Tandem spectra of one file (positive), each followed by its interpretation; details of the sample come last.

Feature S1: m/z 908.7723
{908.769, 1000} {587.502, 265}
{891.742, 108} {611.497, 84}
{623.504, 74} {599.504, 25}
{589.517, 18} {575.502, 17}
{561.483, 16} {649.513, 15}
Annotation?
Lipid: TG 55:7 (C58H98O6, [M+NH4]+). Sum composition; the individual chains are not resolved. Elutes at 10.1 min.
Peak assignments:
- 561.483 C36H65O4+
- 575.502 C37H67O4+
- 587.502 C38H67O4+
- 589.517 C38H69O4+
- 599.504 C39H67O4+
- 623.504 C41H67O4+
- 649.513 C43H69O4+
- 891.742 C58H99O6+ loss of NH3
- 908.769 C58H102NO6+ (precursor)

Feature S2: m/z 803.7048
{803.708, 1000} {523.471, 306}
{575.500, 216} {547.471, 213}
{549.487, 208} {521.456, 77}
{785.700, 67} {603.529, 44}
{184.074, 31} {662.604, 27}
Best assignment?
C51H95O6+; most likely C51H94O6 as [M+H]+. No structure assigned. Class: Glycerolipids. Elutes at 10.1 min.
Peak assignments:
- 184.074 C9H12O4+•
- 521.456 C33H61O4+
- 523.471 C33H63O4+
- 547.471 C35H63O4+
- 549.487 C35H65O4+
- 575.500 C37H67O4+
- 785.700 C51H93O5+ loss of H2O
- 803.708 C51H95O6+ (precursor)

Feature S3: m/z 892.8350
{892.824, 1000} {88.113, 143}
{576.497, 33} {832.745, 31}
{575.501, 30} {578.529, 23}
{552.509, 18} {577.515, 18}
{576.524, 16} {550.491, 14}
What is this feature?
Ion formula C56H110NO6+; adduct and structure open. Elutes at 10.4 min.
Peak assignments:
- 577.515 C37H69O4+
- 832.745 C53H100O6+•
- 892.824 C56H110NO6+ (precursor)

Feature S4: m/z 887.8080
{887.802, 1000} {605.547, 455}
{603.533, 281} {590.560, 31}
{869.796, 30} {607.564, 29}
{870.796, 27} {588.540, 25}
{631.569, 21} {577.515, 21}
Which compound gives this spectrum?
C57H107O6+; most likely C57H106O6 as [M+H]+. No structure assigned. Elutes at 10.8 min.
Peak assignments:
- 577.515 C37H69O4+
- 603.533 C39H71O4+
- 605.547 C39H73O4+
- 607.564 C39H75O4+
- 631.569 C41H75O4+
- 869.796 C57H105O5+ loss of H2O
- 887.802 C57H107O6+ (precursor)

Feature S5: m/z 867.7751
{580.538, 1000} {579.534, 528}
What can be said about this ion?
Best ion formula, uncertain: C55H104NaO5+. Elutes at 11.0 min.

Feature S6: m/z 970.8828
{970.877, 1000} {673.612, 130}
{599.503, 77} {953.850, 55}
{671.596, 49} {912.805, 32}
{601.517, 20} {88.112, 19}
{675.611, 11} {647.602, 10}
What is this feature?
Ion formula C62H116NO6+; adduct and structure open. Class: Glycerolipids. Elutes at 11.1 min.
Peak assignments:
- 599.503 C39H67O4+
- 601.517 C39H69O4+
- 671.596 C44H79O4+
- 673.612 C44H81O4+
- 912.805 C58H106NO6+ loss of C4H10
- 953.850 C62H113O6+ loss of NH3
- 970.877 C62H116NO6+ (precursor)

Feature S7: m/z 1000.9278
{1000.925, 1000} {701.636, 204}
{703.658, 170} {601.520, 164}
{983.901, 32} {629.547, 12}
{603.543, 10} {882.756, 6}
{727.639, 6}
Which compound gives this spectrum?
[M+NH4]+ of TG 61:3, C64H118O6 (rule-based lipid annotation). Elutes at 11.5 min.
Peak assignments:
- 601.520 C39H69O4+
- 629.547 C41H73O4+
- 703.658 C46H87O4+
- 983.901 C64H119O6+ loss of NH3
- 1000.925 C64H122NO6+ (precursor)

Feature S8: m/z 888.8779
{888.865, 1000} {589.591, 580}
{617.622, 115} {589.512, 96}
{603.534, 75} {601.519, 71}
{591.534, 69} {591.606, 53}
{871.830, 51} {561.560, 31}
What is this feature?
Ion C58H114NO4+; neutral C58H110O4, RDBE 4; structure open. Elutes at 11.7 min.
Peak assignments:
- 561.560 C38H73O2+
- 589.591 C40H77O2+
- 591.534 C38H71O4+
- 591.606 C40H79O2+
- 617.622 C42H81O2+
- 888.865 C58H114NO4+ (precursor)

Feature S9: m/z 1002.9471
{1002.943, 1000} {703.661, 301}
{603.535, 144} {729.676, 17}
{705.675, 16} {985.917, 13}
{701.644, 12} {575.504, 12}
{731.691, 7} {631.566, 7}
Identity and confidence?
triacylglycerol; TG 61:2; C64H120O6; [M+NH4]+. Elutes at 11.8 min.
Peak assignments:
- 603.535 C39H71O4+
- 701.644 C46H85O4+
- 703.661 C46H87O4+
- 705.675 C46H89O4+
- 729.676 C48H89O4+
- 985.917 C64H121O6+ loss of NH3
- 1002.943 C64H124NO6+ (precursor)

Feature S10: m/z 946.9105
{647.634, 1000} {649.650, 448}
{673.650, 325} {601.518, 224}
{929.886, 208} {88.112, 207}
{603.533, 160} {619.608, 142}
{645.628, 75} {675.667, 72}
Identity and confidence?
Ion formula C61H120NO5+; adduct and structure open. Elutes at 11.8 min.
Peak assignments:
- 647.634 C43H83O3+
- 649.650 C43H85O3+
- 673.650 C45H85O3+
- 675.667 C45H87O3+
- 929.886 C61H117O5+ loss of NH3

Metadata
Sample origin: Mus musculus
Time: 24 weeks of age
Strain: C57BL/6
Treatment: high-fat diet
Material: sciatic nerve
Title: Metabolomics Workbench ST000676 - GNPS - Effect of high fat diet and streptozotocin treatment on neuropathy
